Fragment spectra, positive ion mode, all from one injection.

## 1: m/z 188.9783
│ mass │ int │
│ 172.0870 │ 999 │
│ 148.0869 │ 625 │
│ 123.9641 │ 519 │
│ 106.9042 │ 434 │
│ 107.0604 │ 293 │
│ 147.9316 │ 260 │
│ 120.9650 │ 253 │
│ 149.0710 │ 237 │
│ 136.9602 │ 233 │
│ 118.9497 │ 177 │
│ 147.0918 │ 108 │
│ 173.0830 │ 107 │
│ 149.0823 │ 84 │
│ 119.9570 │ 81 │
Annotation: No confident match or formula. Observed at 10.5 min.

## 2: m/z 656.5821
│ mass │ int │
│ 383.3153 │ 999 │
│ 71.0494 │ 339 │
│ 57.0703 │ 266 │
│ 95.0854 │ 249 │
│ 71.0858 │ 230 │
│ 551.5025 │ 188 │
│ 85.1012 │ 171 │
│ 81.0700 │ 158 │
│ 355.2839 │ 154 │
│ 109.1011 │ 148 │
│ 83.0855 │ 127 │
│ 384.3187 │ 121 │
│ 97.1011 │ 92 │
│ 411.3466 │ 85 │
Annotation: C39H78NO6+; most likely C39H74O6 as [M+NH4]+. No structure assigned. Class: Glycerolipids. Estimated probability 1.00. Observed at 10.9 min.
Assigned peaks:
57.0703 C4H9+
71.0494 C4H7O+
71.0858 C5H11+
81.0700 C6H9+
83.0855 C6H11+
85.1012 C6H13+
95.0854 C7H11+
97.1011 C7H13+
109.1011 C8H13+
355.2839 C21H39O4+
383.3153 C23H43O4+
411.3466 C25H47O4+
551.5025 C35H67O4+

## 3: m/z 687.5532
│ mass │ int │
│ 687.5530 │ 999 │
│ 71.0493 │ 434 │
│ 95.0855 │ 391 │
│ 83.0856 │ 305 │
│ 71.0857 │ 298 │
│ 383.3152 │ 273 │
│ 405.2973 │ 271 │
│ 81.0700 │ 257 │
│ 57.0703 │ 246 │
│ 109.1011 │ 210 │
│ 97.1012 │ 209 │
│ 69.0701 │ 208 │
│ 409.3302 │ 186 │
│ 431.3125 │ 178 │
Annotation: C41H76NaO6+; most likely C41H76O6 as [M+Na]+. No structure assigned. Class: Glycerolipids. Estimated probability 0.99. Observed at 10.9 min.
Assigned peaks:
57.0703 C4H9+
69.0701 C5H9+
71.0493 C4H7O+
71.0857 C5H11+
81.0700 C6H9+
83.0856 C6H11+
95.0855 C7H11+
97.1012 C7H13+
109.1011 C8H13+
431.3125 C25H44NaO4+
687.5530 C41H76NaO6+ precursor

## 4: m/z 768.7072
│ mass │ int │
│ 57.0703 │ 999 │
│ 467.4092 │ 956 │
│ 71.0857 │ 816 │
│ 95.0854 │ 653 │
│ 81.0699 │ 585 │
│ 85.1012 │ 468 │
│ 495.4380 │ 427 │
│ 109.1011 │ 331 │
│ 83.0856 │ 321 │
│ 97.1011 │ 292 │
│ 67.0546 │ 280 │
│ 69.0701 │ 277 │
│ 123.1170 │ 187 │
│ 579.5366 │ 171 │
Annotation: Level 3: TG 44:0 | C47H90O6 | [M+NH4]+. Observed at 11.3 min.
Assigned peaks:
57.0703 C4H9+
67.0546 C5H7+
69.0701 C5H9+
71.0857 C5H11+
81.0699 C6H9+
83.0856 C6H11+
85.1012 C6H13+
95.0854 C7H11+
97.1011 C7H13+
109.1011 C8H13+
123.1170 C9H15+
467.4092 C29H55O4+
495.4380 C31H59O4+
579.5366 C37H71O4+

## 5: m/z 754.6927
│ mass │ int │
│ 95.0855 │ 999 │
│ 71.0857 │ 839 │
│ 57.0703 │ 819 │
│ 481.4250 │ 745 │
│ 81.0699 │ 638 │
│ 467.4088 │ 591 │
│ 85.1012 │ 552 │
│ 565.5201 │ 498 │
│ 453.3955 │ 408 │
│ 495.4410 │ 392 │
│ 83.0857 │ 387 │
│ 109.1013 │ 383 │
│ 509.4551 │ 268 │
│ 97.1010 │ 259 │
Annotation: Level 3: TG 43:0 | C46H88O6 | [M+NH4]+. Observed at 11.6 min.
Assigned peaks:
57.0703 C4H9+
71.0857 C5H11+
81.0699 C6H9+
83.0857 C6H11+
85.1012 C6H13+
95.0855 C7H11+
97.1010 C7H13+
109.1013 C8H13+
453.3955 C28H53O4+
467.4088 C29H55O4+
481.4250 C30H57O4+
495.4410 C31H59O4+
509.4551 C32H61O4+
565.5201 C36H69O4+

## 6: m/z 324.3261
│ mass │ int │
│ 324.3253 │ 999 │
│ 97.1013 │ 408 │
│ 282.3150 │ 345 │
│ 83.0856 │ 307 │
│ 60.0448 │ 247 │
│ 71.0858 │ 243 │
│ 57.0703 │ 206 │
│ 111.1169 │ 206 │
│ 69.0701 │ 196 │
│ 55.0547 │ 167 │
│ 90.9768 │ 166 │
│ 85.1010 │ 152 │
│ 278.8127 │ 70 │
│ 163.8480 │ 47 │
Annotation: Composition C21H42NO+; not identified further. Estimated probability 1.00. Observed at 11.8 min.
Assigned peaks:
55.0547 C4H7+
57.0703 C4H9+
60.0448 C2H6NO+
69.0701 C5H9+
71.0858 C5H11+
83.0856 C6H11+
85.1010 C6H13+
97.1013 C7H13+
111.1169 C8H15+
282.3150 C19H40N+ (C2H2O lost)
324.3253 C21H42NO+ precursor

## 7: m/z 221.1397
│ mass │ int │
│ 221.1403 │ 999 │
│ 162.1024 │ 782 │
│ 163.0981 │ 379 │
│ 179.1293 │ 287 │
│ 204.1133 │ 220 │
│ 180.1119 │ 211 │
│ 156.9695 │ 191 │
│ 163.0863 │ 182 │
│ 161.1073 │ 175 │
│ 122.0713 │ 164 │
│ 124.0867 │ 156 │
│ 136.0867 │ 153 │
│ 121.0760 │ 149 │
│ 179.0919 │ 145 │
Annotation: Tentative composition C11H17N4O+. Estimated probability 0.59. Observed at 11.8 min.
Assigned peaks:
121.0760 C7H9N2+
122.0713 C6H8N3+ (C5H9NO lost)
124.0867 C6H10N3+ (C5H7NO lost)
136.0867 C7H10N3+ (C4H7NO lost)
161.1073 C10H13N2+ (CH4N2O lost)
162.1024 C9H12N3+ (C2H5NO lost)
163.0863 C9H11N2O+ (C2H6N2 lost)
163.0981 C8H11N4+ (C3H6O lost)
179.0919 C8H11N4O+ (C3H6 lost)
179.1293 C9H15N4+ (C2H2O lost)
180.1119 C9H14N3O+ (C2H3N lost)
204.1133 C11H14N3O+ (NH3 lost)
221.1403 C11H17N4O+ precursor

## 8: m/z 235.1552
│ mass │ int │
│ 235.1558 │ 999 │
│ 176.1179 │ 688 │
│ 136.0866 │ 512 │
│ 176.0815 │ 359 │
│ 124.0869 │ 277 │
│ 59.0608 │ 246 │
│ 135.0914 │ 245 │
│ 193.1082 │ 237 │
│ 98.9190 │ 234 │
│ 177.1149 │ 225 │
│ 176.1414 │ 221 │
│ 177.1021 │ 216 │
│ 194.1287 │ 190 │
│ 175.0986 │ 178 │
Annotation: The ion is best explained as C12H19N4O+. Observed at 11.8 min.
Assigned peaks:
59.0608 C2H7N2+
124.0869 C6H10N3+
135.0914 C8H11N2+
136.0866 C7H10N3+ (C5H9NO lost)
175.0986 C9H11N4+ (C3H8O lost)
176.0815 C9H10N3O+ (C3H9N lost)
176.1179 C10H14N3+ (C2H5NO lost)
177.1021 C10H13N2O+ (C2H6N2 lost)
193.1082 C9H13N4O+ (C3H6 lost)
194.1287 C10H16N3O+ (C2H3N lost)
235.1558 C12H19N4O+ precursor

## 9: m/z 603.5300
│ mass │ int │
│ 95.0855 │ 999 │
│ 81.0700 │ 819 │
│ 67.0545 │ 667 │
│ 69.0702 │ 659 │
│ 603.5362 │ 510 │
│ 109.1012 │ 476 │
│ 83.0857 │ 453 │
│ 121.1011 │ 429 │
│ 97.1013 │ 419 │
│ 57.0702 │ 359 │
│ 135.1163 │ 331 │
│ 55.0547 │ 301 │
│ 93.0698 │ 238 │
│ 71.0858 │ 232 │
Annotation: C39H71O4+; most likely C39H72O5 as [M+H-H2O]+. No structure assigned. Class: Glycerolipids. Estimated probability 0.94. Observed at 11.9 min.
Assigned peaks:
55.0547 C4H7+
57.0702 C4H9+
67.0545 C5H7+
69.0702 C5H9+
71.0858 C5H11+
81.0700 C6H9+
83.0857 C6H11+
93.0698 C7H9+
95.0855 C7H11+
97.1013 C7H13+
109.1012 C8H13+
121.1011 C9H13+
135.1163 C10H15+
603.5362 C39H71O4+ precursor

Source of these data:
Mass spectrometer: Q Exactive
Sample: method: C18 RP-UHPLC positive, Q Exactive; run type: blank
Dataset: cheese cultures - Jan 2018
